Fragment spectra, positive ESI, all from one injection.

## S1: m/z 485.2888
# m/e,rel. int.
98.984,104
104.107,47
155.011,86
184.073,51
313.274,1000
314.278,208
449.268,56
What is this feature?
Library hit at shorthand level: LPG 16:0 | C22H45O9P | [M+H]+. Branching and the place of the chain on the backbone are not determined. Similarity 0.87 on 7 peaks. RT 595 s.
Assigned peaks: m/z 155.011 C3H8O5P+; m/z 313.274 C19H37O3+; m/z 449.268 C22H42O7P+ (2 H2O lost)

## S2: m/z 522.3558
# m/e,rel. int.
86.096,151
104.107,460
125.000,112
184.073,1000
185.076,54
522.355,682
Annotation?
Lipid: LPC 18:1 (C26H52NO7P, [M+H]+). Double-bond position and branching are not determined. RT 629 s.
Assigned peaks: m/z 86.096 C5H12N+; m/z 104.107 C5H14NO+; m/z 125.000 C2H6O4P+; m/z 184.073 C5H15NO4P+; m/z 522.355 C26H53NO7P+ (precursor)

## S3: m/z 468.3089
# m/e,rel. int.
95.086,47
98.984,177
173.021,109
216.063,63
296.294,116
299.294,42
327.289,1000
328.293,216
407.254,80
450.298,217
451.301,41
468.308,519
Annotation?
Fragments are those of a lysophosphatidylethanolamine. Mass fits LPE 17:0, C22H46NO7P, as [M+H]+. RT 629 s.
Assigned peaks: m/z 95.086 C7H11+; m/z 98.984 H4O4P+; m/z 173.021 C3H10O6P+; m/z 216.063 C5H15NO6P+; m/z 296.294 C19H38NO+; m/z 299.294 C19H39O2+; m/z 327.289 C20H39O3+; m/z 407.254 C20H40O6P+ (C2H7NO lost); m/z 450.298 C22H45NO6P+ (H2O lost); m/z 468.308 C22H47NO7P+ (precursor)

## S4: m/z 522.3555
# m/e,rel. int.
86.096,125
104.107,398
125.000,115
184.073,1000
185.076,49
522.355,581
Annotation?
Lipid: LPC 18:1 (C26H52NO7P, [M+H]+). RT 631 s.
Assigned peaks: m/z 86.096 C5H12N+; m/z 104.107 C5H14NO+; m/z 125.000 C2H6O4P+; m/z 184.073 C5H15NO4P+; m/z 522.355 C26H53NO7P+ (precursor)

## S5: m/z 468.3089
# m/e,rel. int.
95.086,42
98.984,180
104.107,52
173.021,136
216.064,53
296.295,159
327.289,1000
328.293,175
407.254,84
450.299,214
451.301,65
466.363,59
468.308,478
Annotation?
Lipid: LPE 17:0 (C22H46NO7P, [M+H]+). RT 631 s.
Assigned peaks: m/z 95.086 C7H11+; m/z 98.984 H4O4P+; m/z 173.021 C3H10O6P+; m/z 296.295 C19H38NO+; m/z 327.289 C20H39O3+; m/z 407.254 C20H40O6P+ (C2H7NO lost); m/z 450.299 C22H45NO6P+ (H2O lost); m/z 468.308 C22H47NO7P+ (precursor)

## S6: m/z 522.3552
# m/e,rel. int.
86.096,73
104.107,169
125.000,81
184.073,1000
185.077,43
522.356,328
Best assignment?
LPC 18:1, C26H52NO7P, [M+H]+; lysophosphatidylcholine by its class-specific fragments. The chain is known only by its carbons and double bonds. RT 634 s.
Assigned peaks: m/z 86.096 C5H12N+; m/z 104.107 C5H14NO+; m/z 125.000 C2H6O4P+; m/z 184.073 C5H15NO4P+; m/z 522.356 C26H53NO7P+ (precursor)

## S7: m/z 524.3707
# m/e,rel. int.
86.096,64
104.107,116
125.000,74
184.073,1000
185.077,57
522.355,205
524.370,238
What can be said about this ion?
Lipid: LPC 18:0 (C26H54NO7P, [M+H]+). RT 636 s.
Assigned peaks: m/z 86.096 C5H12N+; m/z 104.107 C5H14NO+; m/z 125.000 C2H6O4P+; m/z 184.073 C5H15NO4P+; m/z 524.370 C26H55NO7P+ (precursor)

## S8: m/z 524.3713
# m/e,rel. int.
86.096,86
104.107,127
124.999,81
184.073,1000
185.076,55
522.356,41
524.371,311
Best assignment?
Lipid: LPC 18:0 (C26H54NO7P, [M+H]+). Branching and the place of the chain on the backbone are not determined. RT 655 s.
Assigned peaks: m/z 86.096 C5H12N+; m/z 104.107 C5H14NO+; m/z 124.999 C2H6O4P+; m/z 184.073 C5H15NO4P+; m/z 524.371 C26H55NO7P+ (precursor)

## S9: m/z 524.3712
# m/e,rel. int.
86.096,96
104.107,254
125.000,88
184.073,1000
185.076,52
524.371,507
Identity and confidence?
[M+H]+ of LPC 18:0, C26H54NO7P (rule-based lipid annotation). Branching and the place of the chain on the backbone are not determined. RT 656 s.
Assigned peaks: m/z 86.096 C5H12N+; m/z 104.107 C5H14NO+; m/z 125.000 C2H6O4P+; m/z 184.073 C5H15NO4P+; m/z 524.371 C26H55NO7P+ (precursor)

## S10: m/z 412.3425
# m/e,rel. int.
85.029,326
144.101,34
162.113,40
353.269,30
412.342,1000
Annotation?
The ion is C24H46NO4+. RT 657 s.
Assigned peaks: m/z 85.029 C4H5O2+; m/z 144.101 C7H14NO2+; m/z 162.113 C7H16NO3+; m/z 353.269 C21H37O4+ (C3H9N lost); m/z 412.342 C24H46NO4+ (precursor)

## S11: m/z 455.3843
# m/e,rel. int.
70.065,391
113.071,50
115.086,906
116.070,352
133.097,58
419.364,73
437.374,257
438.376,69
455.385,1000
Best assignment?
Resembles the [M+H]+ spectrum of 3-hydroxyhexadecanoyl ornithine (CCCCCCCCCCCCCC(O)CC(=O)NC(CCCN)C(=O)O, m/z 387.3217); the precursor differs by +C5H8. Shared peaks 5, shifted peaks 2. Formula C26H50N2O4, [M+H]+. Treat the relationship as a lead only. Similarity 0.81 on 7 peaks. RT 660 s.
Assigned peaks: m/z 70.065 C4H8N+; m/z 113.071 C5H9N2O+; m/z 115.086 C5H11N2O+; m/z 116.070 C5H10NO2+; m/z 133.097 C5H13N2O2+; m/z 419.364 C26H47N2O2+ (2 H2O lost); m/z 437.374 C26H49N2O3+ (H2O lost); m/z 455.385 C26H51N2O4+ (precursor)

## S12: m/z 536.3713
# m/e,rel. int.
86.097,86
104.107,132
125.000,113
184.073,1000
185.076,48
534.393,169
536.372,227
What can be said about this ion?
Lipid: LPC 19:1 (C27H54NO7P, [M+H]+). RT 660 s.
Assigned peaks: m/z 86.097 C5H12N+; m/z 104.107 C5H14NO+; m/z 125.000 C2H6O4P+; m/z 184.073 C5H15NO4P+; m/z 536.372 C27H55NO7P+ (precursor)

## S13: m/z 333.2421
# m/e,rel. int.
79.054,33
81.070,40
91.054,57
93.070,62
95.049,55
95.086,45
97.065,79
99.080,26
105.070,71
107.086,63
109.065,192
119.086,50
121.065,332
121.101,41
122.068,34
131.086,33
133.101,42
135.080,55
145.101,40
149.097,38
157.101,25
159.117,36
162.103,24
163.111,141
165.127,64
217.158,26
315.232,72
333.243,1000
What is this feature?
Ion C21H33O3+, likely [M+H]+ of C21H32O3; structure open. RT 663 s.
Assigned peaks: m/z 79.054 C6H7+; m/z 81.070 C6H9+; m/z 91.054 C7H7+; m/z 93.070 C7H9+; m/z 95.049 C6H7O+; m/z 95.086 C7H11+; m/z 97.065 C6H9O+; m/z 99.080 C6H11O+; m/z 105.070 C8H9+; m/z 107.086 C8H11+; m/z 109.065 C7H9O+; m/z 119.086 C9H11+; m/z 121.065 C8H9O+; m/z 121.101 C9H13+; m/z 131.086 C10H11+; m/z 133.101 C10H13+; m/z 135.080 C9H11O+; m/z 145.101 C11H13+; m/z 149.097 C10H13O+; m/z 157.101 C12H13+; m/z 159.117 C12H15+; m/z 163.111 C11H15O+; m/z 165.127 C11H17O+; m/z 217.158 C15H21O+; m/z 315.232 C21H31O2+ (H2O lost); m/z 333.243 C21H33O3+ (precursor)

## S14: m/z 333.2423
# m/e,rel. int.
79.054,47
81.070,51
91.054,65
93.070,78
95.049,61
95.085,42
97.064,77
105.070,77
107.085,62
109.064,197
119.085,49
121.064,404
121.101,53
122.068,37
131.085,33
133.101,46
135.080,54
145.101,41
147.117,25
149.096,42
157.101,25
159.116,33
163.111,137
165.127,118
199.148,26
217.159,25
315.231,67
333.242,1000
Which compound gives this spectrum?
Ion C21H33O3+, likely [M+H]+ of C21H32O3; structure open. RT 667 s.
Assigned peaks: m/z 79.054 C6H7+; m/z 81.070 C6H9+; m/z 91.054 C7H7+; m/z 93.070 C7H9+; m/z 95.049 C6H7O+; m/z 95.085 C7H11+; m/z 97.064 C6H9O+; m/z 105.070 C8H9+; m/z 107.085 C8H11+; m/z 109.064 C7H9O+; m/z 119.085 C9H11+; m/z 121.064 C8H9O+; m/z 121.101 C9H13+; m/z 131.085 C10H11+; m/z 133.101 C10H13+; m/z 135.080 C9H11O+; m/z 145.101 C11H13+; m/z 147.117 C11H15+; m/z 149.096 C10H13O+; m/z 157.101 C12H13+; m/z 159.116 C12H15+; m/z 163.111 C11H15O+; m/z 165.127 C11H17O+; m/z 199.148 C15H19+; m/z 217.159 C15H21O+; m/z 315.231 C21H31O2+ (H2O lost); m/z 333.242 C21H33O3+ (precursor)

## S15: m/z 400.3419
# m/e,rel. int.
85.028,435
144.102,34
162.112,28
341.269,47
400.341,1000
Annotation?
The ion is C23H46NO4+. RT 667 s.
Assigned peaks: m/z 85.028 C4H5O2+; m/z 144.102 C7H14NO2+; m/z 162.112 C7H16NO3+; m/z 341.269 C20H37O4+ (C3H9N lost); m/z 400.341 C23H46NO4+ (precursor)

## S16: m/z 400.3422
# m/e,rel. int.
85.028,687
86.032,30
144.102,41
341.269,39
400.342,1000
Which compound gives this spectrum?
The ion is C23H46NO4+. RT 668 s.
Assigned peaks: m/z 85.028 C4H5O2+; m/z 144.102 C7H14NO2+; m/z 341.269 C20H37O4+ (C3H9N lost); m/z 400.342 C23H46NO4+ (precursor)

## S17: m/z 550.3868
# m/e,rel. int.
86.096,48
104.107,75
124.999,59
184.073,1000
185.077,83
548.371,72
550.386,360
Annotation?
LPC 20:1, C28H56NO7P, [M+H]+; lysophosphatidylcholine by its class-specific fragments. RT 675 s.
Assigned peaks: m/z 86.096 C5H12N+; m/z 104.107 C5H14NO+; m/z 124.999 C2H6O4P+; m/z 184.073 C5H15NO4P+; m/z 550.386 C28H57NO7P+ (precursor)

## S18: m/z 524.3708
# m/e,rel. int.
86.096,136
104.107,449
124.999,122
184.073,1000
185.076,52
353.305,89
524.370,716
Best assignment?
Lipid: LPC 18:0 (C26H54NO7P, [M+H]+). RT 689 s.
Assigned peaks: m/z 86.096 C5H12N+; m/z 104.107 C5H14NO+; m/z 124.999 C2H6O4P+; m/z 184.073 C5H15NO4P+; m/z 353.305 C22H41O3+; m/z 524.370 C26H55NO7P+ (precursor)

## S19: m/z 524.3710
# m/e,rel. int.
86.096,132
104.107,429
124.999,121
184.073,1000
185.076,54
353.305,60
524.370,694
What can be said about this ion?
Lipid: LPC 18:0 (C26H54NO7P, [M+H]+). The spectrum gives chain length, not branching or attachment site. RT 691 s.
Assigned peaks: m/z 86.096 C5H12N+; m/z 104.107 C5H14NO+; m/z 124.999 C2H6O4P+; m/z 184.073 C5H15NO4P+; m/z 353.305 C22H41O3+; m/z 524.370 C26H55NO7P+ (precursor)

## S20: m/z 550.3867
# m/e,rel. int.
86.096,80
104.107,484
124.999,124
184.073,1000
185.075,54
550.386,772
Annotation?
Lipid: LPC 20:1 (C28H56NO7P, [M+H]+). Double-bond position and branching are not determined. RT 691 s.
Assigned peaks: m/z 86.096 C5H12N+; m/z 104.107 C5H14NO+; m/z 124.999 C2H6O4P+; m/z 184.073 C5H15NO4P+; m/z 550.386 C28H57NO7P+ (precursor)

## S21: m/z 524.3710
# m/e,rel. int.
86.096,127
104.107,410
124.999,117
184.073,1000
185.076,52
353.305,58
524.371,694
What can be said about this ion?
Lipid: LPC 18:0 (C26H54NO7P, [M+H]+). RT 692 s.
Assigned peaks: m/z 86.096 C5H12N+; m/z 104.107 C5H14NO+; m/z 124.999 C2H6O4P+; m/z 184.073 C5H15NO4P+; m/z 353.305 C22H41O3+; m/z 524.371 C26H55NO7P+ (precursor)

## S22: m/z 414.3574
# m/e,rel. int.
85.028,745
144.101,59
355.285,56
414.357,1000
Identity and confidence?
The ion is C24H48NO4+. RT 711 s.
Assigned peaks: m/z 85.028 C4H5O2+; m/z 144.101 C7H14NO2+; m/z 355.285 C21H39O4+ (C3H9N lost); m/z 414.357 C24H48NO4+ (precursor)

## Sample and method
Species: Suberea (sponge)
Study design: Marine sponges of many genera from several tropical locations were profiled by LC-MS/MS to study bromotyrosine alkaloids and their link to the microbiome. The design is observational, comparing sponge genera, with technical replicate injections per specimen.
Sample: material: frozen sponge tissue; setting: Solomon Islands; method: C18 reversed phase, positive ESI, Bruker ImpactII Qq-TOF; extract: dichloromethane-methanol (1:1)
Data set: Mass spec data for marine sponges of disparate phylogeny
